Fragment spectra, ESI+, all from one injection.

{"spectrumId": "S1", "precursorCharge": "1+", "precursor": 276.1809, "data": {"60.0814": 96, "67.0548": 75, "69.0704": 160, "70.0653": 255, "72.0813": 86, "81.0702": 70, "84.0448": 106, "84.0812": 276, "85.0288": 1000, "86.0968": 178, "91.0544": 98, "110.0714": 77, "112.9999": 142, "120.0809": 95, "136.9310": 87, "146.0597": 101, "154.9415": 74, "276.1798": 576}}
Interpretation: [M+H]+ of CAR 6:0;O, C13H25NO5 (rule-based lipid annotation). Only the carbons, unsaturation and extra oxygens of the chain are known. RT = 103 s.
Annotated peaks: m/z 60.0814 C3H10N+ | m/z 67.0548 C5H7+ | m/z 69.0704 C5H9+ | m/z 70.0653 C4H8N+ | m/z 72.0813 C4H10N+ | m/z 81.0702 C6H9+ | m/z 84.0448 C4H6NO+ | m/z 84.0812 C5H10N+ | m/z 85.0288 C4H5O2+ | m/z 86.0968 C5H12N+ | m/z 91.0544 C7H7+ | m/z 120.0809 C8H10N+ | m/z 146.0597 C9H8NO+ | m/z 276.1798 C13H26NO5+ (precursor)

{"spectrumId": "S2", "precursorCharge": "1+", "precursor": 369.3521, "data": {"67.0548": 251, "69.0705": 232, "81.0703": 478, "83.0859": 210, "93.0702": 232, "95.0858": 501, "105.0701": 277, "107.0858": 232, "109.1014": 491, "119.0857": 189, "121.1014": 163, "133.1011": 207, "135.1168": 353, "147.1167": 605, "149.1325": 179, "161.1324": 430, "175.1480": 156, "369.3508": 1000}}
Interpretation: The ion is best explained as C27H45+. RT = 106 s.
Annotated peaks: m/z 67.0548 C5H7+ | m/z 69.0705 C5H9+ | m/z 81.0703 C6H9+ | m/z 83.0859 C6H11+ | m/z 93.0702 C7H9+ | m/z 95.0858 C7H11+ | m/z 105.0701 C8H9+ | m/z 107.0858 C8H11+ | m/z 109.1014 C8H13+ | m/z 119.0857 C9H11+ | m/z 121.1014 C9H13+ | m/z 133.1011 C10H13+ | m/z 135.1168 C10H15+ | m/z 147.1167 C11H15+ | m/z 149.1325 C11H17+ | m/z 161.1324 C12H17+ | m/z 175.1480 C13H19+ | m/z 369.3508 C27H45+ (precursor)

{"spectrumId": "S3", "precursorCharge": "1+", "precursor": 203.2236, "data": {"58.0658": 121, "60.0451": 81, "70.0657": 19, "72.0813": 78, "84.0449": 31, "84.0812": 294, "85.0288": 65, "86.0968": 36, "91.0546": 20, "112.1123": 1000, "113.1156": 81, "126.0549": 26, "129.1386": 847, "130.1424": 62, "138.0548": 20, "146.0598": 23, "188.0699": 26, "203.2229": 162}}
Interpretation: [M+H]+, C10H26N4, NCCCNCCCCNCCCN, Spermine [level 2]. (Organic nitrogen compounds / Organonitrogen compounds). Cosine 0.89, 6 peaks. RT = 113 s.
Annotated peaks: m/z 58.0658 C3H8N+ | m/z 70.0657 C4H8N+ | m/z 72.0813 C4H10N+ | m/z 84.0812 C5H10N+ | m/z 129.1386 C7H17N2+ from *CCCCNCCCN | m/z 203.2229 C10H27N4+ (precursor)

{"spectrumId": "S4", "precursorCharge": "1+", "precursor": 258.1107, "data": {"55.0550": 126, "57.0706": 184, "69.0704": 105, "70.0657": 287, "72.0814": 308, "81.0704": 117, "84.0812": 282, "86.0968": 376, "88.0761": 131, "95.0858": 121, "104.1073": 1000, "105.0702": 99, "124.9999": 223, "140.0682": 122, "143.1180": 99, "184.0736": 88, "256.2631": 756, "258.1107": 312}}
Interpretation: The ion is C8H21NO6P+. Estimated probability 0.92. RT = 114 s.
Annotated peaks: m/z 55.0550 C4H7+ | m/z 57.0706 C4H9+ | m/z 69.0704 C5H9+ | m/z 70.0657 C4H8N+ | m/z 72.0814 C4H10N+ | m/z 81.0704 C6H9+ | m/z 84.0812 C5H10N+ | m/z 86.0968 C5H12N+ | m/z 88.0761 C4H10NO+ | m/z 95.0858 C7H11+ | m/z 104.1073 C5H14NO+ | m/z 105.0702 C8H9+ | m/z 124.9999 C2H6O4P+ | m/z 184.0736 C5H15NO4P+ (C3H6O2 lost) | m/z 258.1107 C8H21NO6P+ (precursor)

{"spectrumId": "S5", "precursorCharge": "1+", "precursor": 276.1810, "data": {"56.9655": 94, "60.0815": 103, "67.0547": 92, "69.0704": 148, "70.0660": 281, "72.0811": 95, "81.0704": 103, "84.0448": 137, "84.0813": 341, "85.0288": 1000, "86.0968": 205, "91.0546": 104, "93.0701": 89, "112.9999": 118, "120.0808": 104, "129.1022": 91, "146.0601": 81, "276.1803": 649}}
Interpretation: Fragments are those of a acylcarnitine. Mass fits CAR 6:0;O, C13H25NO5, as [M+H]+. RT = 114 s.
Annotated peaks: m/z 60.0815 C3H10N+ | m/z 67.0547 C5H7+ | m/z 69.0704 C5H9+ | m/z 70.0660 C4H8N+ | m/z 72.0811 C4H10N+ | m/z 81.0704 C6H9+ | m/z 84.0448 C4H6NO+ | m/z 84.0813 C5H10N+ | m/z 85.0288 C4H5O2+ | m/z 86.0968 C5H12N+ | m/z 91.0546 C7H7+ | m/z 93.0701 C7H9+ | m/z 120.0808 C8H10N+ | m/z 146.0601 C9H8NO+ | m/z 276.1803 C13H26NO5+ (precursor)

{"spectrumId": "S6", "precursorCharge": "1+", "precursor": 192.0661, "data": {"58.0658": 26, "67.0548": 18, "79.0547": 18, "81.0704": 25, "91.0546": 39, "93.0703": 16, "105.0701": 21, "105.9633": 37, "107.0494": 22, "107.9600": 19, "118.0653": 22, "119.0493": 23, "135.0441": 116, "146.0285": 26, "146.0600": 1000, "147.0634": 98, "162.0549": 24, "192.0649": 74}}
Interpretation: [M+H]+ of C10H9NO3. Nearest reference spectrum 5-hydroxyindole-3-acetic acid, O=C(O)Cc1c[nH]c2ccc(O)cc12; the fit is partial, so an isomer is as likely. Belongs to Indoles and derivatives. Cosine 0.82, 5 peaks. RT = 116 s.
Annotated peaks: m/z 91.0546 C7H7+ | m/z 118.0653 C8H8N+ (C2H2O3 lost) | m/z 119.0493 C8H7O+ (C2H3NO2 lost) | m/z 146.0600 C9H8NO+ (CH2O2 lost) | m/z 192.0649 C10H10NO3+ (precursor)

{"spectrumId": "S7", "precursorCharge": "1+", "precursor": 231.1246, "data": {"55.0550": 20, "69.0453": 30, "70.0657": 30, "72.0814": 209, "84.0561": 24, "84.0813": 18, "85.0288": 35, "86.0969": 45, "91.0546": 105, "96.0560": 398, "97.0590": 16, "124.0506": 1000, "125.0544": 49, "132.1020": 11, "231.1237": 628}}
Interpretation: C12H15N4O+ fits the precursor and fragments; [M+H]+ of C12H14N4O. Structure not assigned. RT = 116 s.
Annotated peaks: m/z 72.0814 C4H10N+ | m/z 91.0546 C7H7+ | m/z 96.0560 C4H6N3+ | m/z 124.0506 C5H6N3O+ | m/z 231.1237 C12H15N4O+ (precursor)

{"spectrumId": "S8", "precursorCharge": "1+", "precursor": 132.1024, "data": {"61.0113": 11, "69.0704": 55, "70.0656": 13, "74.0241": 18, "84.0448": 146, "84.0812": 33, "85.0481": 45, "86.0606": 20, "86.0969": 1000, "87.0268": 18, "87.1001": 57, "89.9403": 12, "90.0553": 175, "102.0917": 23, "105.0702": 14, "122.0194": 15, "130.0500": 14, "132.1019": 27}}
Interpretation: The ion is C6H14NO2+. Likely class: Carboxylic acids and derivatives. May be an in-source fragment. Estimated probability 1.00. RT = 120 s.
Annotated peaks: m/z 69.0704 C5H9+ (CH5NO2 lost) | m/z 84.0448 C4H6NO+ (C2H8O lost) | m/z 86.0969 C5H12N+ (CH2O2 lost) | m/z 90.0553 C3H8NO2+ (C3H6 lost) | m/z 132.1019 C6H14NO2+ (precursor)

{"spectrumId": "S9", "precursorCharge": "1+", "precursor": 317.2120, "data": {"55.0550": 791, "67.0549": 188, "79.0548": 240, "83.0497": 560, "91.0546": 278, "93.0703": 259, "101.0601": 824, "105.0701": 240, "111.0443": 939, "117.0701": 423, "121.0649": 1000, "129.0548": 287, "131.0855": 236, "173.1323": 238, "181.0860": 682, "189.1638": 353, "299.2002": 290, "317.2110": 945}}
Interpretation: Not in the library, but it fragments like a known compound (CCC=CCC(O)C=CC1C(O)CC2OC(=CCCCC(=O)O)CC21) offset by -34.0055 = -H2O2. (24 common, 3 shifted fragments) So [M+H]+ of C20H28O3. The formula is firmer than the structure. RT = 150 s.
Annotated peaks: m/z 55.0550 C4H7+ | m/z 67.0549 C5H7+ | m/z 79.0548 C6H7+ | m/z 83.0497 C5H7O+ | m/z 91.0546 C7H7+ | m/z 93.0703 C7H9+ | m/z 101.0601 C5H9O2+ | m/z 105.0701 C8H9+ | m/z 111.0443 C6H7O2+ | m/z 117.0701 C9H9+ | m/z 121.0649 C8H9O+ | m/z 129.0548 C6H9O3+ | m/z 131.0855 C10H11+ | m/z 181.0860 C10H13O3+ | m/z 299.2002 C20H27O2+ (H2O lost) | m/z 317.2110 C20H29O3+ (precursor)

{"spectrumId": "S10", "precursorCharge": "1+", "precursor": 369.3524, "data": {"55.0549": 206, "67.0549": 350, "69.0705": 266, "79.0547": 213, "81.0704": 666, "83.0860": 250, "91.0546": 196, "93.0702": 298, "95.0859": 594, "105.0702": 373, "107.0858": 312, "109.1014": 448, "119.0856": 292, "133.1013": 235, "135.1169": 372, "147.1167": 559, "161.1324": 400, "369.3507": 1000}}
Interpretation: The ion is best explained as C27H45+. RT = 159 s.
Annotated peaks: m/z 55.0549 C4H7+ | m/z 67.0549 C5H7+ | m/z 69.0705 C5H9+ | m/z 79.0547 C6H7+ | m/z 81.0704 C6H9+ | m/z 83.0860 C6H11+ | m/z 91.0546 C7H7+ | m/z 93.0702 C7H9+ | m/z 95.0859 C7H11+ | m/z 105.0702 C8H9+ | m/z 107.0858 C8H11+ | m/z 109.1014 C8H13+ | m/z 119.0856 C9H11+ | m/z 133.1013 C10H13+ | m/z 135.1169 C10H15+ | m/z 147.1167 C11H15+ | m/z 161.1324 C12H17+ | m/z 369.3507 C27H45+ (precursor)

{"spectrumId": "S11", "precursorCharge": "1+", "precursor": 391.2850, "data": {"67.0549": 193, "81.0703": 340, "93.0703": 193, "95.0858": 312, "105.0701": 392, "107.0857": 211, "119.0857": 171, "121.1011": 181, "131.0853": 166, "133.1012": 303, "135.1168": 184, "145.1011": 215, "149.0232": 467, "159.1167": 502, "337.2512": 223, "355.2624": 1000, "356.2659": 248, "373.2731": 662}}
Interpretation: Ion C24H39O4+, likely [M+H]+ of C24H38O4; structure open. Likely class: Steroids and steroid derivatives. Estimated probability 0.79. RT = 159 s.
Possible structures for C24H38O4 [M+H]+ (probability): CC(CCC(=O)O)C1CCC2C3CC(=O)C4CC(O)CCC4(C)C3CCC12C 0.09 | 3beta,7beta-Dihydroxychol-5-en-24-oic Acid, CC(CCC(=O)O)C1CCC2C3C(O)C=C4CC(O)CCC4(C)C3CCC12C 0.05 | something else 0.86
Annotated peaks: m/z 67.0549 C5H7+ | m/z 81.0703 C6H9+ | m/z 93.0703 C7H9+ | m/z 95.0858 C7H11+ | m/z 105.0701 C8H9+ | m/z 107.0857 C8H11+ | m/z 119.0857 C9H11+ | m/z 121.1011 C9H13+ | m/z 131.0853 C10H11+ | m/z 133.1012 C10H13+ | m/z 135.1168 C10H15+ | m/z 145.1011 C11H13+ | m/z 149.0232 C8H5O3+ | m/z 159.1167 C12H15+ | m/z 355.2624 C24H35O2+ (2 H2O lost) | m/z 373.2731 C24H37O3+ (H2O lost)

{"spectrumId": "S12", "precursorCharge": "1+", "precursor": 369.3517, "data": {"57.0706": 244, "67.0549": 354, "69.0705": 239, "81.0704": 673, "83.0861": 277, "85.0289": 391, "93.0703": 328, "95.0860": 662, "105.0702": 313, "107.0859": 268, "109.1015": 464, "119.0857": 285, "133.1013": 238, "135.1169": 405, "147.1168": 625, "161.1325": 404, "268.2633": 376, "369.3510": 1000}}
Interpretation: Formula only (level 4): ion C27H45+; adduct uncertain. RT = 169 s.
Annotated peaks: m/z 57.0706 C4H9+ | m/z 67.0549 C5H7+ | m/z 69.0705 C5H9+ | m/z 81.0704 C6H9+ | m/z 83.0861 C6H11+ | m/z 93.0703 C7H9+ | m/z 95.0860 C7H11+ | m/z 105.0702 C8H9+ | m/z 107.0859 C8H11+ | m/z 109.1015 C8H13+ | m/z 119.0857 C9H11+ | m/z 133.1013 C10H13+ | m/z 135.1169 C10H15+ | m/z 147.1168 C11H15+ | m/z 161.1325 C12H17+ | m/z 369.3510 C27H45+ (precursor)

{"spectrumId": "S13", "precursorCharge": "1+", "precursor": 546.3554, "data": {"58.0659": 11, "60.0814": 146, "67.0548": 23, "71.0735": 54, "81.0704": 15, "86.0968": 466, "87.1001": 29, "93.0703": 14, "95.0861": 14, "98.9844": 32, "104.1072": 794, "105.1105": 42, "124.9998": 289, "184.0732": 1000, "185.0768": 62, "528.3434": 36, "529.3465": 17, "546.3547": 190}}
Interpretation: Level 3: LPC 20:3 | C28H52NO7P | [M+H]+. Double-bond position and branching are not determined. RT = 176 s.
Annotated peaks: m/z 60.0814 C3H10N+ | m/z 86.0968 C5H12N+ | m/z 104.1072 C5H14NO+ | m/z 124.9998 C2H6O4P+ | m/z 184.0732 C5H15NO4P+ | m/z 546.3547 C28H53NO7P+ (precursor)

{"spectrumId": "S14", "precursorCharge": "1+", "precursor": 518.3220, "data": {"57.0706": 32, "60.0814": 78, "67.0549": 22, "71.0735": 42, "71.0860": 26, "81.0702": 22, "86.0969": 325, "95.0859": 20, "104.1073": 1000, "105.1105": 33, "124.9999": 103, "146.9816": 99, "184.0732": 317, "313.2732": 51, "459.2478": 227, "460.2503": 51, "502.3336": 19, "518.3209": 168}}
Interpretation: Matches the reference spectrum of LPC 16:0: C24H50NO7P, ion [M+Na]+. Belongs to lysophosphatidylcholine. RT = 179 s.
Annotated peaks: m/z 57.0706 C4H9+ | m/z 60.0814 C3H10N+ | m/z 67.0549 C5H7+ | m/z 71.0860 C5H11+ | m/z 81.0702 C6H9+ | m/z 86.0969 C5H12N+ | m/z 95.0859 C7H11+ | m/z 104.1073 C5H14NO+ | m/z 146.9816 C2H5NaO4P+ | m/z 313.2732 C19H37O3+ | m/z 459.2478 C21H41NaO7P+ (C3H9N lost) | m/z 518.3209 C24H50NNaO7P+ (precursor)

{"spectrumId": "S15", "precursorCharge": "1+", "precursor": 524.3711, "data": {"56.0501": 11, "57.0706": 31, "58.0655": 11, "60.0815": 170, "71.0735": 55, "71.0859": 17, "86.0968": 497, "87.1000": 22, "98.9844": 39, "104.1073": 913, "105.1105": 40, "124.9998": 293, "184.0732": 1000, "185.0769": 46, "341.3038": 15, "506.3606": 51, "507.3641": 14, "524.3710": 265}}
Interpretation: [M+H]+ of LPC 18:0, C26H54NO7P (rule-based lipid annotation). The spectrum gives chain length, not branching or attachment site. RT = 181 s.
Annotated peaks: m/z 60.0815 C3H10N+ | m/z 86.0968 C5H12N+ | m/z 104.1073 C5H14NO+ | m/z 124.9998 C2H6O4P+ | m/z 184.0732 C5H15NO4P+ | m/z 506.3606 C26H53NO6P+ (H2O lost) | m/z 524.3710 C26H55NO7P+ (precursor)

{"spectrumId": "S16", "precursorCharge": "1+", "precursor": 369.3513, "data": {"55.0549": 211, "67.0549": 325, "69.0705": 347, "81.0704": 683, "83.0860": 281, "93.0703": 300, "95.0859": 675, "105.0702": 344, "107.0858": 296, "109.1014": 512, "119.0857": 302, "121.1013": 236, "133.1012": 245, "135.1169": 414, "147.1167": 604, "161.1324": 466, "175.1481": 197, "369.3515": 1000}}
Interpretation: The ion is C27H45+. Likely class: Steroids and steroid derivatives. Estimated probability 1.00. RT = 183 s.
Annotated peaks: m/z 55.0549 C4H7+ | m/z 67.0549 C5H7+ | m/z 69.0705 C5H9+ | m/z 81.0704 C6H9+ | m/z 83.0860 C6H11+ | m/z 93.0703 C7H9+ | m/z 95.0859 C7H11+ | m/z 105.0702 C8H9+ | m/z 107.0858 C8H11+ | m/z 109.1014 C8H13+ | m/z 119.0857 C9H11+ | m/z 121.1013 C9H13+ | m/z 133.1012 C10H13+ | m/z 135.1169 C10H15+ | m/z 147.1167 C11H15+ | m/z 161.1324 C12H17+ | m/z 175.1481 C13H19+ | m/z 369.3515 C27H45+ (precursor)

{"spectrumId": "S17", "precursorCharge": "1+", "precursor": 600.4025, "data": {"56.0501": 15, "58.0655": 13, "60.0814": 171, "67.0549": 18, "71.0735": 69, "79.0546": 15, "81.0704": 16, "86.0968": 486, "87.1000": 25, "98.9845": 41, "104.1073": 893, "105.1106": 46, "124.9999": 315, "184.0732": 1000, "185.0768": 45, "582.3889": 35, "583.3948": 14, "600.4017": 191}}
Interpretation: lysophosphatidylcholine; LPC 24:4; C32H58NO7P; [M+H]+. RT = 184 s.
Annotated peaks: m/z 60.0814 C3H10N+ | m/z 86.0968 C5H12N+ | m/z 98.9845 H4O4P+ | m/z 104.1073 C5H14NO+ | m/z 124.9999 C2H6O4P+ | m/z 184.0732 C5H15NO4P+ | m/z 600.4017 C32H59NO7P+ (precursor)

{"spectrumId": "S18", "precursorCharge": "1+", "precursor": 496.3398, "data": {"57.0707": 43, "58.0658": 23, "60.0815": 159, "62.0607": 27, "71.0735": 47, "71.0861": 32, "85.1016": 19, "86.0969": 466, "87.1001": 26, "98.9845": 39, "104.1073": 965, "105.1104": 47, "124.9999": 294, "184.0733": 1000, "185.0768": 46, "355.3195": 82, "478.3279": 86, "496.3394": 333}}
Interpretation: The ion is C24H51NO7P+. Likely class: Glycerophospholipids. Estimated probability 1.00. RT = 185 s.
Annotated peaks: m/z 57.0707 C4H9+ | m/z 60.0815 C3H10N+ | m/z 86.0969 C5H12N+ | m/z 104.1073 C5H14NO+ | m/z 124.9999 C2H6O4P+ | m/z 184.0733 C5H15NO4P+ | m/z 496.3394 C24H51NO7P+ (precursor)

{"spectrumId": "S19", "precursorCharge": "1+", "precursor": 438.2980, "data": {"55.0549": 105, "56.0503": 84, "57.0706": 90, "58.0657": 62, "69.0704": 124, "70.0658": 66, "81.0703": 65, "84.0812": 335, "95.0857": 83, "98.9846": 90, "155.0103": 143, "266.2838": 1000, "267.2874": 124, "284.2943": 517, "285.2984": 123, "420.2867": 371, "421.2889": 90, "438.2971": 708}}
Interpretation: C21H44NO6P, [M+H]+: LPE O-16:1 or an isomer (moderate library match). The chain is known only by its carbons and double bonds. Compound class: ether lysophosphatidylethanolamine. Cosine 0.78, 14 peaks. RT = 187 s.
Annotated peaks: m/z 81.0703 C6H9+ | m/z 84.0812 C5H10N+ | m/z 95.0857 C7H11+ | m/z 98.9846 H4O4P+ | m/z 155.0103 C3H8O5P+ | m/z 266.2838 C18H36N+ | m/z 284.2943 C18H38NO+ | m/z 420.2867 C21H43NO5P+ (H2O lost) | m/z 438.2971 C21H45NO6P+ (precursor)

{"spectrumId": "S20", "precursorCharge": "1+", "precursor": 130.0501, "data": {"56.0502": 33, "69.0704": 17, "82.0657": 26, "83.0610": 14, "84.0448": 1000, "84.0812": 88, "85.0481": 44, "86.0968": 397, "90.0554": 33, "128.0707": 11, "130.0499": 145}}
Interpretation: The ion is C5H8NO3+. Likely class: Carboxylic acids and derivatives. May be an in-source fragment. Estimated probability 1.00. RT = 187 s.
Annotated peaks: m/z 84.0448 C4H6NO+ (CH2O2 lost) | m/z 130.0499 C5H8NO3+ (precursor)

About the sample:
Organism: Mus musculus
Mass spectrometer: Q Exactive Plus
Preparation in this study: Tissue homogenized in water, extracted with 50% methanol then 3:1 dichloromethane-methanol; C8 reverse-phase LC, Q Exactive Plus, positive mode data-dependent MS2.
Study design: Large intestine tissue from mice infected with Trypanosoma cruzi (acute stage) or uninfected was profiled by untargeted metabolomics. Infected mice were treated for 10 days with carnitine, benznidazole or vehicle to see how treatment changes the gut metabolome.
Treatment: benznidazole
Material: large intestine tissue
Time: 10 days of treatment
Health: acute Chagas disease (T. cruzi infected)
Intestine segment position: B
Dataset: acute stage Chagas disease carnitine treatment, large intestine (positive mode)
